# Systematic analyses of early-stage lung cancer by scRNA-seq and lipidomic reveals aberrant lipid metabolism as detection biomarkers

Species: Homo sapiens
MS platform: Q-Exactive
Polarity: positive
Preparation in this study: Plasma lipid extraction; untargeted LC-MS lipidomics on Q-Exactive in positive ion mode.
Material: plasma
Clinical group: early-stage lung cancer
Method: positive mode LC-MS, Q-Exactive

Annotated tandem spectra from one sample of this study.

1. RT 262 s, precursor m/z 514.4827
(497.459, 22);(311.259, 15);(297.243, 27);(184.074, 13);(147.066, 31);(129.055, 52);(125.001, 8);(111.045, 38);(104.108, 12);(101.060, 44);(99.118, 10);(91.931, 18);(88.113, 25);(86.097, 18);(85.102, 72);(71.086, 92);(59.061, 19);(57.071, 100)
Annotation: The ion is C31H64NO4+.
Peak formulas, by exact mass: 497.459 C31H61O4+ (loss of NH3) | 147.066 C6H11O4+ | 129.055 C6H9O3+ | 111.045 C6H7O2+ | 101.060 C5H9O2+ | 99.118 C7H15+ | 85.102 C6H13+ | 71.086 C5H11+ | 57.071 C4H9+

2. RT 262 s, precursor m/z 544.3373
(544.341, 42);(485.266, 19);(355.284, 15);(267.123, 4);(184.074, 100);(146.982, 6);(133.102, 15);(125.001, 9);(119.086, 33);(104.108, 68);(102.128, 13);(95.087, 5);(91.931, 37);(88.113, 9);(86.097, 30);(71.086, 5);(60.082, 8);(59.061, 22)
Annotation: The ion is C26H52NNaO7P+. Likely class: Glycerophospholipids. Another ion of the same compound would help confirm this.
Peak formulas, by exact mass: 544.341 precursor | 485.266 C23H43NaO7P+ (loss of C3H9N) | 146.982 C2H5NaO4P+ | 133.102 C10H13+ | 119.086 C9H11+ | 104.108 C5H14NO+ | 102.128 C6H16N+ | 95.087 C7H11+ | 88.113 C5H14N+ | 86.097 C5H12N+ | 71.086 C5H11+ | 60.082 C3H10N+

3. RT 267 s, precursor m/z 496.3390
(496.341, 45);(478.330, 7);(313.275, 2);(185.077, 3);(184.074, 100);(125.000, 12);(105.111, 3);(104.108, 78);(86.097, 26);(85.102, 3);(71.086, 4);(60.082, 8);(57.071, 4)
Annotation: lysophosphatidylcholine; LPC 16:0; C24H50NO7P; [M+H]+. Branching and the place of the chain on the backbone are not determined.
Peak formulas, by exact mass: 496.341 precursor | 478.330 C24H49NO6P+ (loss of H2O) | 125.000 C2H6O4P+ | 104.108 C5H14NO+ | 86.097 C5H12N+ | 60.082 C3H10N+ | 57.071 C4H9+

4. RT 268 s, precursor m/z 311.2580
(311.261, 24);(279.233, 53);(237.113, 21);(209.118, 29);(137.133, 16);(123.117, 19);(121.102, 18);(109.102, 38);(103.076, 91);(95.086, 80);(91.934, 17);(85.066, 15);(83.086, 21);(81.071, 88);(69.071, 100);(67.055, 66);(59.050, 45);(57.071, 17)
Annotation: The ion is C19H35O3+.
Peak formulas, by exact mass: 311.261 precursor | 279.233 C18H31O2+ (loss of CH4O) | 137.133 C10H17+ | 123.117 C9H15+ | 121.102 C9H13+ | 109.102 C8H13+ | 103.076 C5H11O2+ | 95.086 C7H11+ | 85.066 C5H9O+ | 83.086 C6H11+ | 81.071 C6H9+ | 69.071 C5H9+ | 67.055 C5H7+ | 59.050 C3H7O+ | 57.071 C4H9+

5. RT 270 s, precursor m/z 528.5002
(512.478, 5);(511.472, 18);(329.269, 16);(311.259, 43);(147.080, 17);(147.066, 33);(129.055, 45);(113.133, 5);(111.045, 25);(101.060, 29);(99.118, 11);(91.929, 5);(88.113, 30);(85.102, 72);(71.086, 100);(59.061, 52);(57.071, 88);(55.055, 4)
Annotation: The ion is C32H66NO4+. Likely class: Fatty Acyls.
Peak formulas, by exact mass: 511.472 C32H63O4+ (loss of NH3) | 329.269 C19H37O4+ | 147.080 C10H11O+ | 147.066 C6H11O4+ | 129.055 C6H9O3+ | 113.133 C8H17+ | 111.045 C6H7O2+ | 101.060 C5H9O2+ | 99.118 C7H15+ | 85.102 C6H13+ | 71.086 C5H11+ | 57.071 C4H9+ | 55.055 C4H7+

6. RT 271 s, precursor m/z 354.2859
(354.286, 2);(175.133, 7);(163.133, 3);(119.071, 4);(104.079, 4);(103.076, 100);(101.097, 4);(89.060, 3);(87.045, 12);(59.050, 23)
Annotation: Likely formula C17H36O6 ([M+NH4]+, ion C17H40NO6+). Likely class: Organooxygen compounds.
Peak formulas, by exact mass: 354.286 precursor | 175.133 C9H19O3+ | 103.076 C5H11O2+ | 87.045 C4H7O2+ | 59.050 C3H7O+
Candidates for C17H36O6 [M+NH4]+, with the chance of each: CCCCOCCOCCOCOCCOCCOCCCC 0.42 | other 0.58

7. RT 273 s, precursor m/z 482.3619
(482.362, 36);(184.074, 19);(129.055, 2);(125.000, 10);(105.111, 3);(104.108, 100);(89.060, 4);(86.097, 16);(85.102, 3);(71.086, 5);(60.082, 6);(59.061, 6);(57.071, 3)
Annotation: Lipid LPC O-16:0 (C24H52NO6P, [M+H]+), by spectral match.
Peak formulas, by exact mass: 482.362 precursor | 125.000 C2H6O4P+ | 104.108 C5H14NO+ | 86.097 C5H12N+ | 85.102 C6H13+ | 71.086 C5H11+ | 60.082 C3H10N+ | 57.071 C4H9+

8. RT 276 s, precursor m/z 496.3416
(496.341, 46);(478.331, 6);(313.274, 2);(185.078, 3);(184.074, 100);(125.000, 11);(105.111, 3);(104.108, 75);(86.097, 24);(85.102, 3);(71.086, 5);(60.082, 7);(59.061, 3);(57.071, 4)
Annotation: [M+H]+ of LPC 16:0, C24H50NO7P (rule-based lipid annotation).
Peak formulas, by exact mass: 496.341 precursor | 478.331 C24H49NO6P+ (loss of H2O) | 125.000 C2H6O4P+ | 104.108 C5H14NO+ | 86.097 C5H12N+ | 71.086 C5H11+ | 60.082 C3H10N+

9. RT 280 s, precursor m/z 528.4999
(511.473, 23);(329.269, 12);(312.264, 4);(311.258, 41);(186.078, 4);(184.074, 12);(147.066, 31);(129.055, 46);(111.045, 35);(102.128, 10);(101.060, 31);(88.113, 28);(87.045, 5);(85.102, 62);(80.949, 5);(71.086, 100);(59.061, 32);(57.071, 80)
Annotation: The ion is C32H66NO4+.
Peak formulas, by exact mass: 511.473 C32H63O4+ (loss of NH3) | 329.269 C19H37O4+ | 147.066 C6H11O4+ | 129.055 C6H9O3+ | 111.045 C6H7O2+ | 101.060 C5H9O2+ | 87.045 C4H7O2+ | 85.102 C6H13+ | 71.086 C5H11+ | 57.071 C4H9+

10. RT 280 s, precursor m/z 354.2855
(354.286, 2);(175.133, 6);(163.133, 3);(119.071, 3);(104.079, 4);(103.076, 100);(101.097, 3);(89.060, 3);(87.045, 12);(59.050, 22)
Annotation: Likely formula C17H36O6 ([M+NH4]+, ion C17H40NO6+). Likely class: Organooxygen compounds.
Peak formulas, by exact mass: 354.286 precursor | 175.133 C9H19O3+ | 103.076 C5H11O2+ | 87.045 C4H7O2+ | 59.050 C3H7O+
Candidates for C17H36O6 [M+NH4]+, with the chance of each: CCCCOCCOCCOCOCCOCCOCCCC 0.42 | other 0.58

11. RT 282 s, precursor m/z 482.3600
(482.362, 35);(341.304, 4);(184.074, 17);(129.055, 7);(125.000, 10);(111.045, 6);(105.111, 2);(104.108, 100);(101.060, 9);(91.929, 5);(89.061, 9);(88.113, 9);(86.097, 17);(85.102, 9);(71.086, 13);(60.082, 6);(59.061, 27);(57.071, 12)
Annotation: Level 3: C24H52NO6P | [M+H]+ | LPC O-16:0 or isomer.
Peak formulas, by exact mass: 482.362 precursor | 125.000 C2H6O4P+ | 104.108 C5H14NO+ | 86.097 C5H12N+ | 85.102 C6H13+ | 71.086 C5H11+ | 60.082 C3H10N+ | 57.071 C4H9+

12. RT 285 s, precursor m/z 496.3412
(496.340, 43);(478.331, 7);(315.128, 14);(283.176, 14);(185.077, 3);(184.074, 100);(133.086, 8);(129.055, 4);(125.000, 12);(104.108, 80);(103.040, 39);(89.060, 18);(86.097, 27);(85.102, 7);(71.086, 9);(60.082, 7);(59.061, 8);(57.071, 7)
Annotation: Fragments are those of a lysophosphatidylcholine. Mass fits LPC 16:0, C24H50NO7P, as [M+H]+.
Peak formulas, by exact mass: 496.340 precursor | 478.331 C24H49NO6P+ (loss of H2O) | 125.000 C2H6O4P+ | 104.108 C5H14NO+ | 103.040 C4H7O3+ | 86.097 C5H12N+ | 85.102 C6H13+ | 71.086 C5H11+ | 60.082 C3H10N+ | 57.071 C4H9+

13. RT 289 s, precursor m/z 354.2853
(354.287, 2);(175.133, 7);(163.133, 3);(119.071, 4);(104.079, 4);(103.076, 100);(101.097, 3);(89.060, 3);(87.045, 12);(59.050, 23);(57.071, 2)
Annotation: Likely formula C17H36O6 ([M+NH4]+, ion C17H40NO6+). Likely class: Organooxygen compounds.
Peak formulas, by exact mass: 354.287 precursor | 175.133 C9H19O3+ | 103.076 C5H11O2+ | 87.045 C4H7O2+ | 59.050 C3H7O+
Candidates for C17H36O6 [M+NH4]+, with the chance of each: CCCCOCCOCCOCOCCOCCOCCCC 0.42 | other 0.58

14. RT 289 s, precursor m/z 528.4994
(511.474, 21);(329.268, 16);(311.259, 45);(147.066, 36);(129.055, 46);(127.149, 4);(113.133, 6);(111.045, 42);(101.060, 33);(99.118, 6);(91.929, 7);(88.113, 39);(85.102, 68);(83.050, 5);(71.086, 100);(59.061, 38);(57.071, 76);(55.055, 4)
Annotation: The ion is C32H66NO4+.
Peak formulas, by exact mass: 511.474 C32H63O4+ (loss of NH3) | 329.268 C19H37O4+ | 147.066 C6H11O4+ | 129.055 C6H9O3+ | 127.149 C9H19+ | 113.133 C8H17+ | 111.045 C6H7O2+ | 101.060 C5H9O2+ | 99.118 C7H15+ | 85.102 C6H13+ | 83.050 C5H7O+ | 71.086 C5H11+ | 57.071 C4H9+ | 55.055 C4H7+

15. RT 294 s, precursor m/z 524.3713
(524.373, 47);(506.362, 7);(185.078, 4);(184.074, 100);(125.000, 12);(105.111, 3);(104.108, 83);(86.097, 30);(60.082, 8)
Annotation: Fragments are those of a lysophosphatidylcholine. Mass fits LPC 18:0, C26H54NO7P, as [M+H]+. Branching and the place of the chain on the backbone are not determined.
Peak formulas, by exact mass: 524.373 precursor | 506.362 C26H53NO6P+ (loss of H2O) | 125.000 C2H6O4P+ | 104.108 C5H14NO+ | 86.097 C5H12N+ | 60.082 C3H10N+

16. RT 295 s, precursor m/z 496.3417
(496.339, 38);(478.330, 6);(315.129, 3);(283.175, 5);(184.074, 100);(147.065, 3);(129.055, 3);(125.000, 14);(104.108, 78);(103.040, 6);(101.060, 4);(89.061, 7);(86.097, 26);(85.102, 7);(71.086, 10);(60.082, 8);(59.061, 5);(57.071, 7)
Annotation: Fragments are those of a lysophosphatidylcholine. Mass fits LPC 16:0, C24H50NO7P, as [M+H]+.
Peak formulas, by exact mass: 496.339 precursor | 478.330 C24H49NO6P+ (loss of H2O) | 125.000 C2H6O4P+ | 104.108 C5H14NO+ | 103.040 C4H7O3+ | 101.060 C5H9O2+ | 86.097 C5H12N+ | 85.102 C6H13+ | 71.086 C5H11+ | 60.082 C3H10N+ | 57.071 C4H9+

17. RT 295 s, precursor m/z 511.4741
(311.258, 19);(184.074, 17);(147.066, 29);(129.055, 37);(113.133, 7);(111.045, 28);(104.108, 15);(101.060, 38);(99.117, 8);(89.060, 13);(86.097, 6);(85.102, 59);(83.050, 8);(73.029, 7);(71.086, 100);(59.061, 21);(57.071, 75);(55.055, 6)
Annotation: The ion is C32H63O4+.
Peak formulas, by exact mass: 311.258 C19H35O3+ | 147.066 C6H11O4+ | 129.055 C6H9O3+ | 113.133 C8H17+ | 111.045 C6H7O2+ | 101.060 C5H9O2+ | 99.117 C7H15+ | 85.102 C6H13+ | 83.050 C5H7O+ | 73.029 C3H5O2+ | 71.086 C5H11+ | 57.071 C4H9+ | 55.055 C4H7+

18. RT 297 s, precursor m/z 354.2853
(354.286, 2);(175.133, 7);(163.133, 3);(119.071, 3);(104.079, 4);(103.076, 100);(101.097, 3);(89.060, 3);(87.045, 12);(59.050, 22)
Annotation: Likely formula C17H36O6 ([M+NH4]+, ion C17H40NO6+). Likely class: Organooxygen compounds.
Peak formulas, by exact mass: 354.286 precursor | 175.133 C9H19O3+ | 103.076 C5H11O2+ | 87.045 C4H7O2+ | 59.050 C3H7O+
Candidates for C17H36O6 [M+NH4]+, with the chance of each: CCCCOCCOCCOCOCCOCCOCCCC 0.42 | other 0.58

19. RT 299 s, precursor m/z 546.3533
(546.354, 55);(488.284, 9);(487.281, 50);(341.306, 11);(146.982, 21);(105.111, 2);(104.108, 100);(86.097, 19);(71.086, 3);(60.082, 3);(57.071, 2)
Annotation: The ion is C26H54NNaO7P+. Likely class: Glycerophospholipids.
Peak formulas, by exact mass: 546.354 precursor | 487.281 C23H45NaO7P+ (loss of C3H9N) | 341.306 C21H41O3+ | 146.982 C2H5NaO4P+ | 104.108 C5H14NO+ | 86.097 C5H12N+

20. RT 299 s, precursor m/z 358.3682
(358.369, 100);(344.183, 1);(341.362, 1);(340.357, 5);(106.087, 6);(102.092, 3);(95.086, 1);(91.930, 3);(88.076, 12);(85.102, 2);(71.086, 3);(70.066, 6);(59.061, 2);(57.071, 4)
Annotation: The ion is C22H48NO2+.
Peak formulas, by exact mass: 358.369 precursor | 340.357 C22H46NO+ (loss of H2O) | 95.086 C7H11+ | 85.102 C6H13+ | 71.086 C5H11+ | 57.071 C4H9+

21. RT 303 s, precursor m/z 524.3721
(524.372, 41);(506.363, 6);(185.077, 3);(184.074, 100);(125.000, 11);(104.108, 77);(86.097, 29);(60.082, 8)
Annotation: lysophosphatidylcholine; LPC 18:0; C26H54NO7P; [M+H]+.
Peak formulas, by exact mass: 524.372 precursor | 506.363 C26H53NO6P+ (loss of H2O) | 125.000 C2H6O4P+ | 104.108 C5H14NO+ | 86.097 C5H12N+ | 60.082 C3H10N+

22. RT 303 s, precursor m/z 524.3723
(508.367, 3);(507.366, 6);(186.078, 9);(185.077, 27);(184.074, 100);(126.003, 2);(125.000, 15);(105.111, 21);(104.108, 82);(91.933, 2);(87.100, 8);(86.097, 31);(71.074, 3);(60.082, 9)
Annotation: Lipid: LPC 18:0 (C26H54NO7P, [M+H]+).
Peak formulas, by exact mass: 125.000 C2H6O4P+ | 104.108 C5H14NO+ | 86.097 C5H12N+ | 60.082 C3H10N+

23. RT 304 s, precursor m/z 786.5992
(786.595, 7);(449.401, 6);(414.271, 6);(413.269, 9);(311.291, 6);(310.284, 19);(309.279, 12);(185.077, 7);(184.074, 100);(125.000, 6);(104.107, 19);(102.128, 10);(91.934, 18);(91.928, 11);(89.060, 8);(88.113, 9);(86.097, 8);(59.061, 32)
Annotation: [M+H]+ of PC 36:2, C44H84NO8P (rule-based lipid annotation). Sum composition; the individual chains are not resolved.
Peak formulas, by exact mass: 449.401 C29H53O3+ | 309.279 C20H37O2+ | 125.000 C2H6O4P+ | 104.107 C5H14NO+ | 102.128 C6H16N+ | 88.113 C5H14N+ | 86.097 C5H12N+

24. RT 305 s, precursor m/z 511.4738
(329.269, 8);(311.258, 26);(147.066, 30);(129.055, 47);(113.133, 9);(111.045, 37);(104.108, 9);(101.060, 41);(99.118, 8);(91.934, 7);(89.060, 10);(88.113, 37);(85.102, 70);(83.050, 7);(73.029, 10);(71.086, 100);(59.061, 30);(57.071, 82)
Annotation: The ion is C32H63O4+. Likely class: Fatty Acyls.
Peak formulas, by exact mass: 329.269 C19H37O4+ | 311.258 C19H35O3+ | 147.066 C6H11O4+ | 129.055 C6H9O3+ | 113.133 C8H17+ | 111.045 C6H7O2+ | 101.060 C5H9O2+ | 99.118 C7H15+ | 85.102 C6H13+ | 83.050 C5H7O+ | 73.029 C3H5O2+ | 71.086 C5H11+ | 57.071 C4H9+

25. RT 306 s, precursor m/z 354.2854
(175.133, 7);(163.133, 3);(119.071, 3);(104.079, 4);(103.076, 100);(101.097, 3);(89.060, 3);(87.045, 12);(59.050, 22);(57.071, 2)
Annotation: Likely formula C17H36O6 ([M+NH4]+, ion C17H40NO6+).
Peak formulas, by exact mass: 175.133 C9H19O3+ | 103.076 C5H11O2+ | 87.045 C4H7O2+ | 59.050 C3H7O+
Candidates for C17H36O6 [M+NH4]+, with the chance of each: CCCCOCCOCCOCOCCOCCOCCCC 0.42 | other 0.58

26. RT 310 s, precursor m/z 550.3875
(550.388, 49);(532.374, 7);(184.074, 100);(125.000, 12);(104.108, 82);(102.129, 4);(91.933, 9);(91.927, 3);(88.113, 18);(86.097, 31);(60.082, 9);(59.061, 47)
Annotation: lysophosphatidylcholine; LPC 20:1; C28H56NO7P; [M+H]+.
Peak formulas, by exact mass: 550.388 precursor | 125.000 C2H6O4P+ | 104.108 C5H14NO+ | 88.113 C5H14N+ | 86.097 C5H12N+ | 60.082 C3H10N+

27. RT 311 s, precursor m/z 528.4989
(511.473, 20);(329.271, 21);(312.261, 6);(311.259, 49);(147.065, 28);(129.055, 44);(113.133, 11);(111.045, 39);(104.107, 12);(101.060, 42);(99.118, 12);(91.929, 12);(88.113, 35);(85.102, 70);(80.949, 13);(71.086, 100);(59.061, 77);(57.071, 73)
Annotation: The ion is C32H66NO4+. Likely class: Fatty Acyls.
Peak formulas, by exact mass: 511.473 C32H63O4+ (loss of NH3) | 329.271 C19H37O4+ | 147.065 C6H11O4+ | 129.055 C6H9O3+ | 113.133 C8H17+ | 111.045 C6H7O2+ | 101.060 C5H9O2+ | 99.118 C7H15+ | 85.102 C6H13+ | 71.086 C5H11+ | 57.071 C4H9+

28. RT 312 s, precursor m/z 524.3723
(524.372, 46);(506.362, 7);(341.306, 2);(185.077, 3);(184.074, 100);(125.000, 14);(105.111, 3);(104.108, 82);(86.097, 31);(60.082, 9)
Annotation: Level 3: LPC 18:0 | C26H54NO7P | [M+H]+.
Peak formulas, by exact mass: 524.372 precursor | 506.362 C26H53NO6P+ (loss of H2O) | 125.000 C2H6O4P+ | 104.108 C5H14NO+ | 86.097 C5H12N+ | 60.082 C3H10N+

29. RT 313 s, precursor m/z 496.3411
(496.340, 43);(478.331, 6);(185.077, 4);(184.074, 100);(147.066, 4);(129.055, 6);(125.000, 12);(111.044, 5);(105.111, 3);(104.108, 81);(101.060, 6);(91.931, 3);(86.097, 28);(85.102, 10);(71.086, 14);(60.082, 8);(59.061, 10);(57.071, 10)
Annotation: lysophosphatidylcholine; LPC 16:0; C24H50NO7P; [M+H]+. The spectrum gives chain length, not branching or attachment site.
Peak formulas, by exact mass: 496.340 precursor | 478.331 C24H49NO6P+ (loss of H2O) | 147.066 C6H11O4+ | 129.055 C6H9O3+ | 125.000 C2H6O4P+ | 111.044 C6H7O2+ | 104.108 C5H14NO+ | 101.060 C5H9O2+ | 86.097 C5H12N+ | 85.102 C6H13+ | 71.086 C5H11+ | 60.082 C3H10N+ | 57.071 C4H9+
